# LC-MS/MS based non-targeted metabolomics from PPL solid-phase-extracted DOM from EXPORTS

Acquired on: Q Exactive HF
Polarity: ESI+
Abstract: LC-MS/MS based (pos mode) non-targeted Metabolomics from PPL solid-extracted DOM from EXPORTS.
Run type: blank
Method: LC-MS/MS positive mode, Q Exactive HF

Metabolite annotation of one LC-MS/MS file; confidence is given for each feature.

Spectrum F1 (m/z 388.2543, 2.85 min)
57.0705   3
74.0971   33
87.0445   5 C4H7O2+
89.0602   100 C4H9O2+
133.0861   46 C6H13O3+
177.1122   11 C8H17O4+
217.9185   3
217.9437   2
371.2270   3
The ion is C16H38NO9+.

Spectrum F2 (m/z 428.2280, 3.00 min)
57.0705   7 C4H9+
69.0340   3
74.0971   100 C4H12N+
83.0498   2
125.0599   2
163.0753   2
173.0957   3
209.0947   2
217.0869   3
255.1024   3
278.1757   11 C16H24NO3+
333.0971   2
338.1957   15
350.1974   3
410.2181   13 C21H32NO7+ loss of H2O
428.2234   6
Best ion formula, uncertain: C21H34NO8+.

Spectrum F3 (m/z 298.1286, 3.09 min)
74.0970   100 C4H12N+
124.0759   56 C7H10NO+
135.0803   20 C9H11O+
149.0966   28 C10H13O+
182.1177   65 C10H16NO2+
219.2658   21
220.0596   21
220.0966   36
225.1239   83
234.1131   51 C13H16NO3+ loss of CH2O2 + H2O
238.1071   31
248.0907   34
252.1229   39
262.1075   28 C14H16NO4+ loss of 2 H2O
266.0654   34
280.1182   63 C14H18NO5+ loss of H2O
280.2267   35
298.1271   56 precursor
The ion is C14H20NO6+.

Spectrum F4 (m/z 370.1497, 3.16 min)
57.0706   10 C4H9+
74.0971   100
163.0753   6 C10H11O2+
219.1823   6
232.0992   6
236.0922   6 C12H14NO4+
274.0751   6
274.1096   7
278.1040   10 C14H16NO5+ loss of C3H8O3
289.1091   6
292.1537   6
306.1342   7 C16H20NO5+ loss of CH2O2 + H2O
307.1190   6 C16H19O6+ loss of CH5NO2
317.1024   6 C17H17O6+ loss of 2 H2O + NH3
320.1131   7 C16H18NO6+ loss of CH6O2
334.1311   7
338.1238   7 C16H20NO7+ loss of CH4O
352.1012   8
The ion is C17H24NO8+.

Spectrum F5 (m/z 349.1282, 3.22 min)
74.0971   66
122.0604   78
157.1015   95 C12H13+
159.0807   74 C11H11O+
171.0809   78 C12H11O+
173.0965   70 C12H13O+
187.0757   66 C12H11O2+
197.0966   67 C14H13O+
215.1070   83 C14H15O2+
225.0922   79 C15H13O2+
229.0863   72 C14H13O3+
229.1230   77 C15H17O2+
243.1026   82 C15H15O3+
257.1179   96 C16H17O3+ loss of C2H4O4
285.1140   92 C17H17O4+ loss of CH2O2 + H2O
289.1147   76
303.1246   100 C17H19O5+ loss of CH2O2
331.1225   93
C18H21O7+; most likely C18H20O7 as [M+H]+. No structure assigned.

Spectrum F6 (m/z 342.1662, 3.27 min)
74.0971   100 C4H12N+
83.0499   30 C5H7O+
84.0813   56 C5H10N+
172.0609   16 C7H10NO4+
182.1292   25 C9H16N3O+
183.0772   31 C8H11N2O3+
208.1442   17
217.8293   24
232.1076   19
251.1031   20 C12H15N2O4+ loss of C3H9NO2
264.1323   30
265.1186   23 C13H17N2O4+ loss of C2H7NO2
274.1186   20 C14H16N3O3+ loss of CH8O3
282.1454   66 C13H20N3O4+ loss of C2H4O2
283.1289   18 C13H19N2O5+ loss of C2H5NO
300.1551   38
324.1544   46
342.1687   39 precursor
Best ion formula, uncertain: C15H24N3O6+.

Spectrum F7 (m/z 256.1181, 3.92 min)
122.0601   6 C7H8NO+
136.0758   10 C8H10NO+
150.0549   4
151.0754   3
164.0707   16 C9H10NO2+ loss of C3H8O3
168.1025   5 C9H14NO2+ loss of C3H4O3
179.0701   3
182.0813   2
192.0656   44 C10H10NO3+ loss of C2H8O2
196.0970   36 C10H14NO3+ loss of C2H4O2
224.0918   100 C11H14NO4+ loss of CH4O
C12H18NO5+; most likely C12H17NO5 as [M+H]+. No structure assigned.
Chance of each structure for C12H17NO5 [M+H]+: COC(=O)CCC1(C)C=C(CC(=O)OC)NC1=O: 0.08; COC(=O)C=C1CNC(=O)C1(C)CCC(=O)OC: 0.06; COC(=O)CCC1C(=O)NC2(C)OC(=O)CC12C: 0.04; something else: 0.82

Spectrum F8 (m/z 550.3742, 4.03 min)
57.0705   5 C4H9+
73.9585   4
74.0971   64 C4H12N+
122.0964   9 C8H12N+
127.9875   4
134.0665   4
140.1071   100 C8H14NO+
161.8168   5
185.0963   5 C13H13O+
231.0999   5
245.1547   4 C16H21O2+
532.3621   16
550.3738   62 precursor
C31H52NO7+; most likely C31H51NO7 as [M+H]+. No structure assigned.

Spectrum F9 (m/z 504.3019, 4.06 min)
57.0707   9 C4H9+
59.0499   14 C3H7O+
61.0114   3
62.9251   3
74.0971   100
87.0447   4
89.0603   26 C4H9O2+
114.0800   3
117.0550   46 C5H9O3+
133.0863   10 C6H13O3+
161.0806   3
218.1318   5
218.1576   12
286.0760   2
303.3230   5
312.1344   3
The ion is C21H46NO12+. Class: Carboxylic acids and derivatives.

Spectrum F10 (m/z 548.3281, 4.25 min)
52.9244   5
57.0706   11 C4H9+
59.0498   16 C3H7O+
69.0345   6 C4H5O+
74.0006   5
74.0971   100
87.0446   8 C4H7O2+
89.0603   27 C4H9O2+
117.0548   39 C5H9O3+
133.0859   12 C6H13O3+
210.8254   6
303.3197   6
The ion is C23H50NO13+.

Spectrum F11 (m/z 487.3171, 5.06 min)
57.0706   6 C4H9+
74.0971   100 C4H12N+
75.1003   17
81.0706   6 C6H9+
83.0495   5 C5H7O+
105.0700   6 C8H9+
107.0856   8 C8H11+
109.0646   6 C7H9O+
121.1015   6 C9H13+
135.0809   5 C9H11O+
145.0650   6 C10H9O+
147.0802   5 C10H11O+
152.1070   10 C9H14NO+
219.9687   11
303.2068   12 C18H27N2O2+
451.2972   7 C28H39N2O3+ loss of 2 H2O
469.3063   25 C28H41N2O4+ loss of H2O
487.3173   59 precursor
The ion is C28H43N2O5+.

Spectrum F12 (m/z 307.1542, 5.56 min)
133.1015   30 C10H13+
145.1011   34 C11H13+
159.0808   39 C11H11O+
159.1172   30 C12H15+
173.0959   36 C12H13O+
173.1326   33 C13H17+
177.0904   24
187.1116   35 C13H15O+
201.0918   28 C13H13O2+
201.1271   34 C14H17O+
215.1062   28
229.1213   34
243.1380   27 C16H19O2+ loss of CH2O2 + H2O
247.1316   30
261.1115   27
261.1490   33 C16H21O3+ loss of CH2O2
289.1434   25
307.1534   100 precursor
The ion is C17H23O5+.

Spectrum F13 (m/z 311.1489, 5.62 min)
83.0497   30 C5H7O+
97.0650   16 C6H9O+
109.0654   15 C7H9O+
123.0808   12 C8H11O+
125.0601   14 C7H9O2+
145.1018   13 C11H13+
159.1171   15 C12H15+
163.0757   12 C10H11O2+
169.1018   13 C13H13+
173.0967   15 C12H13O+
177.1276   12 C12H17O+
187.1118   30 C13H15O+
191.1066   19 C12H15O2+
205.1224   58 C13H17O2+
215.1071   24 C14H15O2+ loss of C2H8O4
219.1011   12
233.1174   100 C14H17O3+ loss of C2H6O3
265.1443   57 C15H21O4+ loss of CH2O2
C16H23O6+; most likely C16H22O6 as [M+H]+. No structure assigned.

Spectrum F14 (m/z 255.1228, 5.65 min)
121.0649   5 C8H9O+
131.0858   5 C10H11+
135.0806   58 C9H11O+
139.0757   2
149.0964   4
153.0914   3
159.0802   4 C11H11O+ loss of C2H8O4
163.0753   11 C10H11O2+ loss of C3H8O3
177.0912   9 C11H13O2+ loss of C2H6O3
181.0860   88 C10H13O3+ loss of C3H6O2
187.0758   3
191.1064   2
195.1016   100 C11H15O3+ loss of C2H4O2
209.0964   3
209.1169   4
209.1334   3
213.0911   2
218.1392   4
C13H19O5+; most likely C13H18O5 as [M+H]+. No structure assigned.

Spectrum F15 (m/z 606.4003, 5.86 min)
74.0971   18 C4H12N+
122.0967   13 C8H12N+
123.1046   2
140.1071   100 C8H14NO+
219.1608   3
588.3912   6 C34H54NO7+ loss of H2O
606.4007   41 precursor
Formula C34H55NO8 ([M+H]+), rings plus double bonds: 8. No structure assigned.

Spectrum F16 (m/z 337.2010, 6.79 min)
59.0500   10 C3H7O+
97.0289   55 C5H5O2+
107.0859   10 C8H11+
119.0861   11 C9H11+
123.0809   10 C8H11O+
129.0547   12 C6H9O3+
133.1017   11 C10H13+
151.0757   40 C9H11O2+
161.0966   12 C11H13O+
171.1170   11 C13H15+
175.1120   14 C12H15O+
189.1272   20 C13H17O+
199.1119   11
207.1372   29
217.1226   16 C14H17O2+
231.1384   12 C15H19O2+
235.1327   100 C14H19O3+
337.2026   45 precursor
The ion is C19H29O5+.

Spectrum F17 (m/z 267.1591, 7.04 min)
69.0705   16 C5H9+
83.0496   13 C5H7O+
93.0704   22 C7H9+
95.0862   15 C7H11+
97.0651   33 C6H9O+
123.0805   20 C8H11O+
129.0911   12 C7H13O2+
139.0754   22 C8H11O2+
151.0756   17 C9H11O2+
151.1116   21 C10H15O+
161.0961   11 C11H13O+
189.1273   27 C13H17O+ loss of C2H6O3
193.1216   26
207.1377   100 C13H19O2+ loss of C2H4O2
217.1220   43
218.1558   16
235.1329   74 C14H19O3+ loss of CH4O
267.1616   23 precursor
The ion is C15H23O4+.

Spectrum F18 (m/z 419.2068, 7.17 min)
57.0706   49 C4H9+
71.0863   100 C5H11+
74.0971   51
85.1018   43 C6H13+
95.0857   12 C7H11+
119.0856   12 C9H11+
131.0857   12 C10H11+
133.1019   10 C10H13+
135.0800   10 C9H11O+
149.0234   81 C8H5O3+
149.0964   11 C10H13O+
157.1012   11 C12H13+
173.0966   10 C12H13O+
183.1167   10 C14H15+
199.1122   11 C14H15O+
239.1430   10 C17H19O+
281.1536   10
419.2119   18 precursor
The ion is C23H31O7+.

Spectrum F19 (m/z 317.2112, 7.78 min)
105.0703   12 C8H9+
107.0857   12 C8H11+
119.0857   12 C9H11+
123.1168   12 C9H15+
145.1014   12 C11H13+
159.1172   12 C12H15+
175.1121   18 C12H15O+
183.1172   12 C14H15+
185.1323   12 C14H17+
197.1328   19 C15H17+
211.1483   14 C16H19+
215.1430   27 C15H19O+
253.1947   16
257.1539   14 C17H21O2+ loss of C3H8O
271.1689   19
271.2058   50 C19H27O+ loss of CH2O2
299.1634   17
317.2112   100 precursor
The ion is C20H29O3+.

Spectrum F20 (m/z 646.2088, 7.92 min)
74.0970   100 C4H12N+
81.0705   13 C6H9+
91.0547   19
105.0700   15 C8H9+
117.0701   17 C9H9+
129.0700   15 C10H9+
131.0856   37 C10H11+
133.1020   12
141.0695   13
143.0853   23
145.1012   73 C11H13+
155.0854   17
169.1011   35
183.1168   15
185.1333   12
187.1480   21 C14H19+
211.1480   42
229.1580   31 C9H18FN6+
Level 4: C28H29F2N7O9 | [M+H]+.

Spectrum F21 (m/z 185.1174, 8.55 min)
55.0186   8 C3H3O+
55.0550   97 C4H7+
67.0549   16 C5H7+
69.0342   9 C4H5O+
69.0706   17 C5H9+
74.0971   16
79.0549   24 C6H7+
81.0704   20 C6H9+
83.0499   5 C5H7O+
83.0862   54 C6H11+
93.0705   10 C7H9+ loss of C3H8O3
97.1017   100 C7H13+ loss of C3H4O3
107.0859   32 C8H11+ loss of C2H6O3
116.9721   7
117.9802   7
125.0964   41 C8H13O+ loss of C2H4O2
135.0807   6 C9H11O+ loss of CH6O2
170.1086   5
The ion is C10H17O3+.
Chance of each structure for C10H18O4 [M+H-H2O]+: COC(=O)CCCCCCCC(=O)O: 0.22; Sebacic acid, O=C(O)CCCCCCCCC(=O)O: 0.04; something else: 0.74

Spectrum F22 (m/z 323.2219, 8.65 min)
81.0703   28 C6H9+
91.0548   29 C7H7+
93.0704   29 C7H9+
95.0861   27 C7H11+
105.0703   29 C8H9+
107.0859   22 C8H11+
119.0857   39 C9H11+
121.1016   51 C9H13+
131.0858   32 C10H11+
133.1014   100 C10H13+
135.1170   37 C10H15+
145.1014   27 C11H13+
147.1168   73 C11H15+
171.1169   29 C13H15+
203.1793   22 C15H23+
213.1639   54 C16H21+
231.1744   63 C16H23O+ loss of C3H8O3
323.2233   21 precursor
The ion is C19H31O4+.

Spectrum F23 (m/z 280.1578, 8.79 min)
54.9022   4
55.0550   7 C4H7+
57.0706   19 C4H9+
67.0549   7 C5H7+
69.0705   7 C5H9+
71.0862   17 C5H11+
81.0704   16 C6H9+
83.0860   6 C6H11+
85.1017   13 C6H13+
93.0706   3
95.0859   18 C7H11+
105.9154   3
108.0113   4 C2H6NO2S+
109.1016   4
126.0222   100 C2H8NO3S+
155.1438   6 C10H19O+
245.8899   3
C12H26NO4S+; most likely C12H25NO4S as [M+H]+. No structure assigned. Class: Fatty Acyls.

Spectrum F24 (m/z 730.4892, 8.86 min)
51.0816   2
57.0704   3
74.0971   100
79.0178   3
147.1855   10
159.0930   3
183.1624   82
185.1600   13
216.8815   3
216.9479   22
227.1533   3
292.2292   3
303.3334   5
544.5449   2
Unknown.

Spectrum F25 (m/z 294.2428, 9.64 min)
67.0550   14 C5H7+
69.0706   17 C5H9+
71.0862   100 C5H11+
74.0971   21
79.0550   15 C6H7+
81.0705   27 C6H9+
93.0703   19 C7H9+
95.0859   24 C7H11+
99.0810   78 C6H11O+
119.0860   17 C9H11+
133.1016   16 C10H13+
135.1171   17 C10H15+
151.1115   41 C10H15O+
161.1326   31 C12H17+
163.1121   18 C11H15O+
179.1434   20 C12H19O+
196.1703   16 C12H22NO+ loss of C6H10O
277.2168   16 C18H29O2+ loss of NH3
The ion is C18H32NO2+.

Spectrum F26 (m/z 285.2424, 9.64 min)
55.0550   9 C4H7+
57.0342   40 C3H5O+
57.0706   100 C4H9+
67.0548   20 C5H7+
69.0705   30 C5H9+
71.0862   78 C5H11+
81.0705   35 C6H9+
83.0858   15 C6H11+
85.1017   45 C6H13+
95.0860   45 C7H11+
109.1015   22 C8H13+
123.1168   13 C9H15+
183.1171   11
211.1486   9
225.1273   9
225.1635   9
229.2166   12 C14H29O2+ loss of C3H4O
285.2424   73 precursor
The ion is C17H33O3+.

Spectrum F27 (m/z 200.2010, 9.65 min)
50.0489   1
55.0550   1
57.0706   10 C4H9+
69.0705   1 C5H9+
71.0498   1 C4H7O+
71.0862   4 C5H11+
74.0607   5 C3H8NO+
83.0861   1 C6H11+
85.1017   1 C6H13+
86.0606   1
88.0762   20 C4H10NO+
95.0860   1
97.1017   1
100.0760   1 C5H10NO+
102.0917   12 C5H12NO+ loss of C7H14
116.1072   4 C6H14NO+ loss of C6H12
130.1228   1 C7H16NO+ loss of C5H10
200.2009   100 precursor
The ion is C12H26NO+.

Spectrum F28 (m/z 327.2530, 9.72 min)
57.0706   77 C4H9+
67.0548   29 C5H7+
69.0706   46 C5H9+
81.0704   52 C6H9+
85.1017   100 C6H13+
93.0704   36 C7H9+
95.0163   27
95.0860   77 C7H11+
97.1015   22 C7H13+
107.0857   24 C8H11+
109.1016   32 C8H13+
113.0964   95 C7H13O+
121.1015   62 C9H13+
127.1121   33 C8H15O+
139.1117   50 C9H15O+
147.1171   21 C11H15+
149.0957   29 C10H13O+
277.2164   37 C18H29O2+ loss of CH6O2
The ion is C19H35O4+. Class: Fatty Acyls.

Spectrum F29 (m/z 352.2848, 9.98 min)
57.0706   11 C4H9+
74.0971   100
159.1173   3
201.1651   2
247.1693   11
The ion is C21H38NO3+.
